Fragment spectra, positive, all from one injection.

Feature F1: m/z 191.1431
peak_list = [(69.034, 5, "C4H5O+"), (107.085, 10, "C8H11+ (loss of C5H8O)"), (109.101, 5, "C8H13+ (loss of C5H6O)"), (116.966, 8), (121.101, 7, "C9H13+ (loss of C4H6O)"), (131.085, 5, "C10H11+ (loss of C3H8O)"), (133.101, 100, "C10H13+ (loss of C3H6O)"), (134.104, 6), (135.080, 4), (137.096, 18, "C9H13O+ (loss of C4H6)"), (139.982, 18), (140.030, 5), (145.101, 4, "C11H13+ (loss of C2H6O)"), (149.132, 14, "C11H17+ (loss of C2H2O)"), (167.977, 39), (168.024, 9), (173.132, 11, "C13H17+ (loss of H2O)"), (191.143, 21, "C13H19O+ (precursor)")]
Interpretation: Ion formula C13H19O+; adduct and structure open. Elutes at 4.0 min.

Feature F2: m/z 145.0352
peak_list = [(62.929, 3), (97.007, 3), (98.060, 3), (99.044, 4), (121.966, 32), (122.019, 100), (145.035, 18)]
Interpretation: Unassigned. Elutes at 4.0 min.

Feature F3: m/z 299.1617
peak_list = [(55.055, 31, "C4H7+"), (57.070, 74, "C4H9+ (*CCCC)"), (59.049, 7, "C3H7O+"), (71.049, 3), (83.085, 33, "C6H11+"), (98.984, 14, "H4O4P+"), (99.044, 6), (101.096, 57, "C6H13O+ (*CCOCCCC)"), (107.049, 3), (111.044, 3), (125.000, 5), (125.096, 3), (142.122, 5), (143.010, 14, "C2H8O5P+"), (199.073, 100, "C6H16O5P+ (*OP(=O)(O)OCCOCCCC)"), (200.076, 4), (243.099, 2, "C8H20O6P+ (*OCCOP(=O)(O)OCCOCCCC)"), (299.163, 42, "C12H28O6P+ (precursor)")]
Interpretation: [M+H]+, C12H27O6P, CCCCOCCOP(=O)(O)OCCOCCCC, Bis(2-butoxyethyl) hydrogen phosphate [level 2]. Elutes at 4.0 min.

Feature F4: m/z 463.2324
peak_list = [(99.043, 8), (107.049, 100, "C7H7O+"), (121.065, 10, "C8H9O+"), (131.049, 35, "C9H7O+"), (133.065, 17, "C9H9O+"), (145.064, 10, "C10H9O+"), (147.080, 20, "C10H11O+"), (159.080, 10, "C11H11O+"), (173.060, 28, "C11H9O2+"), (173.096, 14, "C12H13O+"), (187.112, 30, "C13H15O+"), (189.127, 17, "C13H17O+"), (213.128, 12, "C15H17O+"), (283.169, 11, "C19H23O2+"), (307.169, 33), (319.170, 8, "C22H23O2+"), (349.179, 31, "C23H25O3+"), (373.179, 11, "C25H25O3+ (loss of H10O5)")]
Interpretation: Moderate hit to 2-[1,7-bis(4-hydroxyphenyl)heptan-3-yloxy]-6-(hydroxymethyl)oxane-3,4,5-triol, OCC1OC(OC(CCCCc2ccc(O)cc2)CCc2ccc(O)cc2)C(O)C(O)C1O; C25H34O8 as [M+H]+. The formula is firmer than the structure. Compound class: Phenylpropanoids and polyketides / Diarylheptanoids. Elutes at 4.1 min.

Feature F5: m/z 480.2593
peak_list = [(69.034, 2, "C4H5O+"), (85.028, 12, "C4H5O2+"), (87.044, 3), (89.060, 2), (97.028, 4, "C5H5O2+"), (107.049, 100, "C7H7O+"), (108.052, 4), (121.065, 2, "C8H9O+"), (127.039, 3, "C6H7O3+"), (133.065, 7, "C9H9O+"), (137.060, 4), (145.049, 5, "C6H9O4+"), (147.080, 7, "C10H11O+"), (151.111, 2), (189.127, 29, "C13H17O+"), (190.131, 2), (283.169, 73, "C19H23O2+"), (284.172, 8)]
Interpretation: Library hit: 2-[1,7-bis(4-hydroxyphenyl)heptan-3-yloxy]-6-(hydroxymethyl)oxane-3,4,5-triol; C25H34O8; [M+NH4]+; OCC1OC(OC(CCCCc2ccc(O)cc2)CCc2ccc(O)cc2)C(O)C(O)C1O. A positional isomer or stereoisomer could give the same spectrum. (Phenylpropanoids and polyketides > Diarylheptanoids). Elutes at 4.1 min.

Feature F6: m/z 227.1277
peak_list = [(67.054, 4, "C5H7+"), (79.054, 5, "C6H7+"), (81.070, 8, "C6H9+"), (83.085, 6, "C6H11+"), (93.070, 10, "C7H9+"), (95.085, 17, "C7H11+"), (107.085, 11, "C8H11+"), (109.101, 5, "C8H13+"), (119.085, 6, "C9H11+"), (121.101, 9, "C9H13+"), (135.117, 36, "C10H15+ (loss of C2H4O4)"), (145.101, 17, "C11H13+ (loss of CH6O4)"), (163.111, 65, "C11H15O+ (loss of CH2O2 + H2O)"), (164.115, 4), (167.070, 5), (181.122, 16, "C11H17O2+ (loss of CH2O2)"), (209.117, 4, "C12H17O3+ (loss of H2O)"), (227.127, 100, "C12H19O4+ (precursor)")]
Interpretation: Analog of Dodecanedioic acid (O=C(O)CCCCCCCCCCC(=O)O); mass difference -4.0313, -H4. So [M+H]+ of C12H18O4. The scaffold is a hypothesis. Elutes at 4.1 min.

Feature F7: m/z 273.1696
peak_list = [(57.034, 13, "C3H5O+"), (67.054, 8, "C5H7+"), (69.070, 22, "C5H9+"), (81.070, 12, "C6H9+"), (83.085, 8, "C6H11+"), (93.070, 12, "C7H9+"), (95.085, 14, "C7H11+"), (97.065, 18, "C6H9O+"), (107.085, 16, "C8H11+"), (109.101, 9, "C8H13+"), (111.080, 7, "C7H11O+"), (121.101, 6, "C9H13+"), (135.117, 68, "C10H15+"), (153.127, 48, "C10H17O+"), (163.111, 9, "C11H15O+"), (199.133, 7, "C11H19O3+ (loss of C3H6O2)"), (217.143, 79, "C11H21O4+ (loss of C3H4O)"), (273.169, 100, "C14H25O5+ (precursor)")]
Interpretation: Likely formula C14H24O5 ([M+H]+, ion C14H25O5+). Elutes at 4.1 min.

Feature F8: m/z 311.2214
peak_list = [(71.049, 50, "C4H7O+"), (85.065, 31, "C5H9O+"), (99.080, 34, "C6H11O+"), (105.070, 41, "C8H9+"), (107.085, 78, "C8H11+"), (123.080, 53, "C8H11O+"), (125.096, 45, "C8H13O+"), (127.075, 31, "C7H11O2+"), (127.112, 72, "C8H15O+"), (147.117, 30, "C11H15+"), (155.106, 70, "C9H15O2+"), (165.127, 45, "C11H17O+"), (175.148, 53, "C13H19+"), (189.127, 55), (193.159, 99, "C13H21O+"), (211.169, 100, "C13H23O2+"), (275.200, 54, "C18H27O2+ (loss of 2 H2O)"), (293.211, 63, "C18H29O3+ (loss of H2O)")]
Interpretation: Ion formula C18H31O4+; adduct and structure open. Elutes at 4.1 min.

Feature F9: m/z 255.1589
peak_list = [(67.054, 10, "C5H7+"), (69.070, 18, "C5H9+"), (71.049, 7, "C4H7O+"), (81.070, 17, "C6H9+"), (83.085, 8, "C6H11+"), (93.070, 14, "C7H9+"), (95.085, 16, "C7H11+"), (97.065, 13, "C6H9O+"), (107.085, 16, "C8H11+"), (109.101, 10, "C8H13+"), (121.101, 8, "C9H13+"), (135.117, 40, "C10H15+"), (153.127, 23, "C10H17O+"), (169.086, 7, "C9H13O3+ (loss of C5H10O)"), (217.143, 24, "C11H21O4+ (loss of C3H2)"), (219.138, 9, "C14H19O2+ (loss of 2 H2O)"), (237.147, 9), (255.159, 100, "C14H23O4+ (precursor)")]
Interpretation: Level 4: C14H23O4+. Elutes at 4.1 min.

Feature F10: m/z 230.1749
peak_list = [(67.054, 2), (69.070, 4), (81.070, 4, "C6H9+"), (83.085, 6, "C6H11+"), (93.070, 4), (95.085, 3), (107.085, 3), (109.101, 2), (111.080, 3), (149.132, 15, "C11H17+ (loss of CH7NO3)"), (159.117, 2), (166.159, 18, "C11H20N+ (loss of CH2O2 + H2O)"), (167.143, 7, "C11H19O+ (loss of CH5NO2)"), (184.170, 7, "C11H22NO+ (loss of CH2O2)"), (194.154, 3), (212.164, 100, "C12H22NO2+ (loss of H2O)"), (213.148, 2), (213.168, 8)]
Interpretation: Likely formula C12H23NO3 ([M+H]+, ion C12H24NO3+). Likely class: Fatty Acyls. Elutes at 4.2 min.
Chance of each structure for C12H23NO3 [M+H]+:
12-amino-12-oxododecanoic acid, NC(=O)CCCCCCCCCCC(=O)O (in silico): 0.21
other: 0.79

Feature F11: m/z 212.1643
peak_list = [(67.054, 10, "C5H7+"), (69.070, 17, "C5H9+"), (81.070, 18, "C6H9+"), (83.085, 24, "C6H11+"), (93.070, 17, "C7H9+"), (95.085, 12, "C7H11+"), (97.065, 11, "C6H9O+"), (105.033, 11, "C7H5O+"), (107.085, 23, "C8H11+"), (109.101, 10, "C8H13+"), (111.080, 11, "C7H11O+"), (121.101, 10, "C9H13+ (loss of C3H9NO2)"), (149.059, 18), (149.132, 46, "C11H17+ (loss of CH5NO2)"), (166.159, 55, "C11H20N+ (loss of CH2O2)"), (167.143, 16, "C11H19O+ (loss of CH3NO)"), (184.169, 14, "C11H22NO+ (loss of CO)"), (212.164, 100, "C12H22NO2+ (precursor)")]
Interpretation: Ion formula C12H22NO2+; adduct and structure open. Elutes at 4.2 min.

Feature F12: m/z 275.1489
peak_list = [(55.054, 15, "C4H7+"), (81.070, 18, "C6H9+"), (83.085, 16, "C6H11+"), (87.044, 33, "C4H7O2+"), (95.085, 18, "C7H11+"), (97.065, 17, "C6H9O+"), (97.101, 53, "C7H13+"), (107.085, 22, "C8H11+"), (109.101, 14, "C8H13+"), (115.039, 54, "C5H7O3+"), (119.086, 13, "C9H11+"), (125.096, 100, "C8H13O+"), (133.101, 13, "C10H13+"), (143.107, 65, "C8H15O2+"), (147.117, 18, "C11H15+"), (176.046, 13), (189.127, 54), (275.145, 14, "C13H23O6+ (precursor)")]
Interpretation: Likely formula C13H22O6 ([M+H]+, ion C13H23O6+). Elutes at 4.2 min.

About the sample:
MS platform: Q Exactive
Study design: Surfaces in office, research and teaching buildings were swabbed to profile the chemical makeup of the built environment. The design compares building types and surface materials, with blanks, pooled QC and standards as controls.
Method: C18 positive ESI Q Exactive Plus
Run type: pooled QC
Data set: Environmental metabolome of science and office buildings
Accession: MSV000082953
